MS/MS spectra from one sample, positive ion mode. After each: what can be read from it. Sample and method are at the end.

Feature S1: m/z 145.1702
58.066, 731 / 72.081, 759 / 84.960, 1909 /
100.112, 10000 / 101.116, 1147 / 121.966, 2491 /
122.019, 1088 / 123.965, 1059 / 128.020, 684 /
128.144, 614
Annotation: C8H21N2+; most likely C8H20N2 as [M+H]+. No structure assigned. Class: Organonitrogen compounds. RT 5 s.
Annotated peaks: 58.066 C3H8N+ loss of C5H13N; 72.081 C4H10N+ loss of C4H11N; 100.112 C6H14N+ loss of C2H7N; 128.144 C8H18N+ loss of NH3

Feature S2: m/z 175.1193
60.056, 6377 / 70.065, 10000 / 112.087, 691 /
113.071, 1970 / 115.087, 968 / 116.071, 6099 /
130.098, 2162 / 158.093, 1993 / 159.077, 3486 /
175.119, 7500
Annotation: Level 2: Arginine | C6H14N4O2 | [M+H]+ | N=C(N)NCCCC(N)C(=O)O. Belongs to Organic acids and derivatives > Carboxylic acids and derivatives. RT 15 s.
Annotated peaks: 70.065 C4H8N+ loss of C2H7N3O2; 112.087 C5H10N3+ loss of CH5NO2; 113.071 C5H9N2O+ loss of CH6N2O; 115.087 C5H11N2O+ loss of CH4N2O; 116.071 C5H10NO2+ (piece *CCCC(N)C(=O)O); 130.098 C5H12N3O+ loss of CH3NO; 158.093 C6H12N3O2+ loss of NH3; 175.119 precursor

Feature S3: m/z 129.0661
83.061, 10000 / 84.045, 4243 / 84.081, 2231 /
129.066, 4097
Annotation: Composition C5H9N2O2+; not identified further. Class: Carboxylic acids and derivatives. RT 15 s.
Annotated peaks: 83.061 C4H7N2+ loss of CH2O2; 84.045 C4H6NO+ loss of CH3NO; 129.066 precursor
Possible structures (probability): Glutamine, NC(=O)CCC(N)C(=O)O as [M+H-H2O]+ (30%); 2-Amino-4-cyanobutanoic acid, N#CCCC(N)C(=O)O as [M+H]+ (17%); 5-amino-3,4-dihydro-2H-pyrrole-2-carboxylic acid, NC1=NC(C(=O)O)CC1 as [M+H]+ (6%); none of these (47%)

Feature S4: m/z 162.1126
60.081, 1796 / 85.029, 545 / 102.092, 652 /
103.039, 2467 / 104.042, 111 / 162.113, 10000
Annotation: Composition C7H16NO3+; not identified further. RT 16 s.
Annotated peaks: 60.081 C3H10N+ loss of C4H6O3; 85.029 C4H5O2+ loss of C3H11NO; 102.092 C5H12NO+ loss of C2H4O2; 103.039 C4H7O3+ loss of C3H9N; 162.113 precursor

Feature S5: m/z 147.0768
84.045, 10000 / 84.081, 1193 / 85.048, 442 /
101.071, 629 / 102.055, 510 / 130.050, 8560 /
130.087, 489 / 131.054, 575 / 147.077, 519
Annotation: Neutral formula C5H10N2O3 ([M+H]+); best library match Glutamine, SMILES N=C(O)CCC(N)C(=O)O. Compound class: Organic acids and derivatives / Carboxylic acids and derivatives. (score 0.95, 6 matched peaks). RT 16 s.
Annotated peaks: 84.045 C4H6NO+ loss of CH5NO2; 101.071 C4H9N2O+ loss of CH2O2; 102.055 C4H8NO2+ loss of CH3NO; 130.050 C5H8NO3+ loss of NH3; 147.077 precursor

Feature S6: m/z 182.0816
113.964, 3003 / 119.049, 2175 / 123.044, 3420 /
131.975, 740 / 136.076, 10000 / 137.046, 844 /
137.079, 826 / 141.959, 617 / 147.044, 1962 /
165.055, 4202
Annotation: C9H11NO3, [M+H]+: Tyrosine or an isomer (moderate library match). NC(Cc1ccc(O)cc1)C(=O)O. Class: Carboxylic acids and derivatives. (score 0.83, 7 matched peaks). RT 18 s.
Annotated peaks: 119.049 C8H7O+ loss of CH5NO2; 123.044 C7H7O2+ loss of C2H5NO; 136.076 C8H10NO+ loss of CH2O2; 147.044 C9H7O2+ loss of H2O + NH3; 165.055 C9H9O3+ loss of NH3

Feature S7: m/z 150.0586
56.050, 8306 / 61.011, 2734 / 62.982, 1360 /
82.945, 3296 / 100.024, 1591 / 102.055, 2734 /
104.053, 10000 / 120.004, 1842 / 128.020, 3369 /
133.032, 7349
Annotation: C5H11NO2S, [M+H]+: Methionine or an isomer (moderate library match). C(=O)(O)C(N)CCSC. Belongs to Organic acids and derivatives > Carboxylic acids and derivatives. RT 18 s.
Annotated peaks: 56.050 C3H6N+ loss of C2H6O2S; 61.011 C2H5S+ loss of C3H7NO2; 102.055 C4H8NO2+ loss of CH4S; 104.053 C4H10NS+ loss of CH2O2; 133.032 C5H9O2S+ loss of NH3

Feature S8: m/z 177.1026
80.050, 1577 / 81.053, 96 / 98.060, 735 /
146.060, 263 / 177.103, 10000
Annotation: [M+H]+ of C10H12N2O: cotinine, CN1C(=O)CCC1c1cccnc1. Class: Pyridines and derivatives. RT 20 s.
Annotated peaks: 80.050 C5H6N+ (piece *c1cccnc1); 98.060 C5H8NO+ (piece *C1CCC(=O)N1C); 146.060 C9H8NO+ loss of CH5N; 177.103 precursor
Possible structures for C10H12N2O [M+H]+ (probability): cotinine, CN1C(=O)CCC1c1cccnc1 (95%); none of these (5%)

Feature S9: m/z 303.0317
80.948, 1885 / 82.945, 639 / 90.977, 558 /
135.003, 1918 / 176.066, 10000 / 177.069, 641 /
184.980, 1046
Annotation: No annotation. RT 21 s.

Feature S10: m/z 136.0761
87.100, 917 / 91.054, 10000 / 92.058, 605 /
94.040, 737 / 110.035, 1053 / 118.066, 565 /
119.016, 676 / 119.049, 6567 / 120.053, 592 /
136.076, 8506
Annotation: Composition C8H10NO+; not identified further. May be an in-source fragment. RT 22 s.
Annotated peaks: 91.054 C7H7+ loss of CH3NO; 118.066 C8H8N+ loss of H2O; 119.049 C8H7O+ loss of NH3; 136.076 precursor

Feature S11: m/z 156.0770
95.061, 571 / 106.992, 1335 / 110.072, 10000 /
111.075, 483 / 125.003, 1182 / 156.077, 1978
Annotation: [M+H]+ of C6H9N3O2: histidine, NC(Cc1c[nH]cn1)C(=O)O. Class: Carboxylic acids and derivatives. RT 26 s.
Annotated peaks: 95.061 C5H7N2+ loss of CH3NO2; 110.072 C5H8N3+ histidine immonium; 156.077 precursor
Possible structures for C6H9N3O2 [M+H]+ (probability): histidine, NC(Cc1c[nH]cn1)C(=O)O (94%); none of these (6%)

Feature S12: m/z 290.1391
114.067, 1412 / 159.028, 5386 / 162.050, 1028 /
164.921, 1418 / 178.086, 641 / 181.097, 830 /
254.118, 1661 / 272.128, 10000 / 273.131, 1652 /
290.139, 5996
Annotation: Composition C16H20NO4+; not identified further. RT 29 s.
Annotated peaks: 178.086 C10H12NO2+ loss of C6H8O2; 254.118 C16H16NO2+ loss of 2 H2O; 272.128 C16H18NO3+ loss of H2O; 290.139 precursor
Possible structures for C16H19NO4 [M+H]+ (probability): Dihydrolycorine, OC1CC2CCN3Cc4cc5c(cc4C(C1O)C23)OCO5 (16%); OC1CCC2N3CCC2(c2cc4c(cc2C3)OCO4)C1O (7%); none of these (77%)

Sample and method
Species: Homo sapiens
MS platform: Q Exactive
This injection: material: serum
Dataset: U19 T1000 Serum Untargeted Metabolomics
